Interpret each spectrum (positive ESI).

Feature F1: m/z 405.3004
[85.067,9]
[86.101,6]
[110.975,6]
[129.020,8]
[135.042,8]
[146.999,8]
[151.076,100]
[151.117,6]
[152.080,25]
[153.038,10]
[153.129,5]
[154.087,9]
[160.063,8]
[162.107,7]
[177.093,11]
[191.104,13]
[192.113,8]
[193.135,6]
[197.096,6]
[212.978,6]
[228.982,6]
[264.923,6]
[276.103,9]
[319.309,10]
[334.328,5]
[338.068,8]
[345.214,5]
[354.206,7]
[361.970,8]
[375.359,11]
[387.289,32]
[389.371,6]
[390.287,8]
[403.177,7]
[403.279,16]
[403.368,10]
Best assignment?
Ion formula C25H41O4+; adduct and structure open. Elutes at 6.7 min.
Assigned peaks: 151.076 C9H11O2+; 197.096 C14H13O+; 387.289 C25H39O3+ loss of H2O
Structure candidates for C25H40O4 [M+H]+, most likely first: 11'-Carboxy-gamma-chromanol, Cc1c(O)cc2c(c1C)OC(C)(CCCC(C)CCCC(C)CCC(=O)O)CC2 0.14; other 0.86

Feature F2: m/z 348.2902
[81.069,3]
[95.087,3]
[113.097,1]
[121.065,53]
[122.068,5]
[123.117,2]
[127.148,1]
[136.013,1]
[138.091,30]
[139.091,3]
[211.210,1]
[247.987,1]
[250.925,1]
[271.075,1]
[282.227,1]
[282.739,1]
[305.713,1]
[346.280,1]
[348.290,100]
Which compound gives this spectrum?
Ion formula C22H38NO2+; adduct and structure open. Elutes at 6.6 min.
Assigned peaks: 81.069 C6H9+; 95.087 C7H11+; 121.065 C8H9O+; 138.091 C8H12NO+; 348.290 precursor

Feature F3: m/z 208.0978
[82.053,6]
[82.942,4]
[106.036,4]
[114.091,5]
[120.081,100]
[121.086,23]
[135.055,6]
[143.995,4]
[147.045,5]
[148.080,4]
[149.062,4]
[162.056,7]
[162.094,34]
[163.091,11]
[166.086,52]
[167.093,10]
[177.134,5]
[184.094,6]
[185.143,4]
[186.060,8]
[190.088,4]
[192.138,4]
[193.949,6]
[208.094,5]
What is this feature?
N-acetylphenylalanine, C11H13NO3, [M+H]+, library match (level 2). SMILES CC(O)=NC(Cc1ccccc1)C(=O)O. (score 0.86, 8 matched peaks). Elutes at 2.5 min.
Assigned peaks: 120.081 C8H10N+ phenylalanine immonium; 166.086 C9H12NO2+ loss of C2H2O; 208.094 precursor

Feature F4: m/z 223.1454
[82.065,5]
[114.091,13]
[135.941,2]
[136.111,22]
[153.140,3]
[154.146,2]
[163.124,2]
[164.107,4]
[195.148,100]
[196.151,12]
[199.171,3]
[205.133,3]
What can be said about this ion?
Ion formula C12H19N2O2+; adduct and structure open. Elutes at 2.7 min.
Assigned peaks: 82.065 C5H8N+; 114.091 C6H12NO+; 136.111 C9H14N+ loss of C3H5NO2; 164.107 C10H14NO+ loss of C2H5NO; 195.148 C11H19N2O+ loss of CO

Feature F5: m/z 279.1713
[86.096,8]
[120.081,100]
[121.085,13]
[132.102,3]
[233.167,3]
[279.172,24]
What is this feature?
C15H22N2O3, seen as [M+H]+. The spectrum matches H-Phe-Leu-OH, c1ccccc1CC(N)C(=O)NC(CC(C)C)C(=O)O (MSI level 2). Could also be Phenylalanylisoleucine (CCC(C)C(NC(=O)C(N)Cc1ccccc1)C(=O)O). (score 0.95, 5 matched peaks). Elutes at 2.5 min.
Assigned peaks: 86.096 C5H12N+; 120.081 C8H10N+; 132.102 C6H14NO2+; 279.172 precursor

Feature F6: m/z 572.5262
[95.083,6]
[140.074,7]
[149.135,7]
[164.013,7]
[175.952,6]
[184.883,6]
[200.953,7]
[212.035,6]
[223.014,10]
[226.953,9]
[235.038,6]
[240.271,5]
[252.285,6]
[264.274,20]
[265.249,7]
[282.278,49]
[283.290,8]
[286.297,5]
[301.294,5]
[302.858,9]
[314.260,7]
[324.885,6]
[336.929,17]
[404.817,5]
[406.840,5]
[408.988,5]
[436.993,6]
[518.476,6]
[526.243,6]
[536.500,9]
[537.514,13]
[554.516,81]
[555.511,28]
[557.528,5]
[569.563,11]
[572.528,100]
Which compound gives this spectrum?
Ion formula C34H70NO5+; adduct and structure open. Likely class: Sphingolipids. Elutes at 9.0 min.
Assigned peaks: 282.278 C18H36NO+; 518.476 C30H64NO5+ loss of C4H6; 536.500 C34H66NO3+ loss of 2 H2O; 554.516 C34H68NO4+ loss of H2O; 572.528 precursor

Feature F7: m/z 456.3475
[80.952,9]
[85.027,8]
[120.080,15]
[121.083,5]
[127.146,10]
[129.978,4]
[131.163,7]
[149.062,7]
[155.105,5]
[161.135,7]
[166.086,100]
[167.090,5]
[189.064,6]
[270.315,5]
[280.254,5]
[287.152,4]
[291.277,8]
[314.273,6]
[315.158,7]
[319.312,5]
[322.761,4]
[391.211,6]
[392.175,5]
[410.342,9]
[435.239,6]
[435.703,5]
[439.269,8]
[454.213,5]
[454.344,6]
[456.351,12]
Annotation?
Likely formula C29H45NO3 ([M+H]+, ion C29H46NO3+). Likely class: Carboxylic acids and derivatives. Elutes at 7.7 min.
Assigned peaks: 85.027 C4H5O2+; 120.080 C8H10N+; 166.086 C9H12NO2+; 270.315 C18H40N+; 410.342 C28H44NO+ loss of CH2O2; 456.351 precursor

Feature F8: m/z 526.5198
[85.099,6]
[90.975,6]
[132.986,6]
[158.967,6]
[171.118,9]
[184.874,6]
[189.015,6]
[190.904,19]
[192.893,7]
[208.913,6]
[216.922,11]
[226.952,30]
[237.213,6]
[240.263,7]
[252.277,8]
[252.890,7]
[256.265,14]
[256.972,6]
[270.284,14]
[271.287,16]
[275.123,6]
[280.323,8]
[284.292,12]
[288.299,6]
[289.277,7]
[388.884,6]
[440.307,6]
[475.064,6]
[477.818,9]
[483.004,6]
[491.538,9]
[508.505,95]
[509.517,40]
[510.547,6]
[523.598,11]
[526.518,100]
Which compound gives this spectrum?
Ion formula C33H68NO3+; adduct and structure open. Elutes at 9.6 min.
Assigned peaks: 256.265 C16H34NO+; 284.292 C18H38NO+; 508.505 C33H66NO2+ loss of H2O; 526.518 precursor

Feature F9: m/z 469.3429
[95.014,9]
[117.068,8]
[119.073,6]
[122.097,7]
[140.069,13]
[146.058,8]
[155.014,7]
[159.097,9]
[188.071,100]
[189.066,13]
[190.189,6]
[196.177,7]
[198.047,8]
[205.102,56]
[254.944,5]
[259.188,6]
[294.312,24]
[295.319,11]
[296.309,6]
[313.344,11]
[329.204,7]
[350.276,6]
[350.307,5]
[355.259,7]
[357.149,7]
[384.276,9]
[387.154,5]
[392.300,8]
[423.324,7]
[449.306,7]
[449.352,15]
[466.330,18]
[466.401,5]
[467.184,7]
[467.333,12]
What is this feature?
Likely formula C29H44N2O3 ([M+H]+, ion C29H45N2O3+). Elutes at 7.3 min.
Assigned peaks: 122.097 C8H12N+; 188.071 C11H10NO2+; 189.066 C10H9N2O2+; 205.102 C16H13+; 350.307 C22H40NO2+

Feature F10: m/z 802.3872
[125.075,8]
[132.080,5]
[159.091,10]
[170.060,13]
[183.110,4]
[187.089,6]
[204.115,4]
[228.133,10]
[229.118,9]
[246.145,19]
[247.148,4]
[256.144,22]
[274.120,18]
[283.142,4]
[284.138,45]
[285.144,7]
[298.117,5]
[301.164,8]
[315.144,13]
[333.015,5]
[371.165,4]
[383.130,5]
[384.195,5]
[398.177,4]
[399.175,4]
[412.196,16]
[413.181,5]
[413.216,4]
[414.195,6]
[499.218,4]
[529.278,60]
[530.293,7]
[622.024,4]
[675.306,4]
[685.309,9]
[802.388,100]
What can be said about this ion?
Likely formula C40H51N9O9 ([M+H]+, ion C40H52N9O9+). Elutes at 3.5 min.
Assigned peaks: 132.080 C9H10N+; 159.091 C10H11N2+; 170.060 C11H8NO+; 256.144 C15H18N3O+; 802.388 precursor

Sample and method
Sample origin: Homo sapiens
Instrument: impact
Material: feces
Method: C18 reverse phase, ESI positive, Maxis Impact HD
Time: day 6
Clinical group: healthy
Extract: ethanol-water (9:1)
Data set: Malawi Legume Study
Accession: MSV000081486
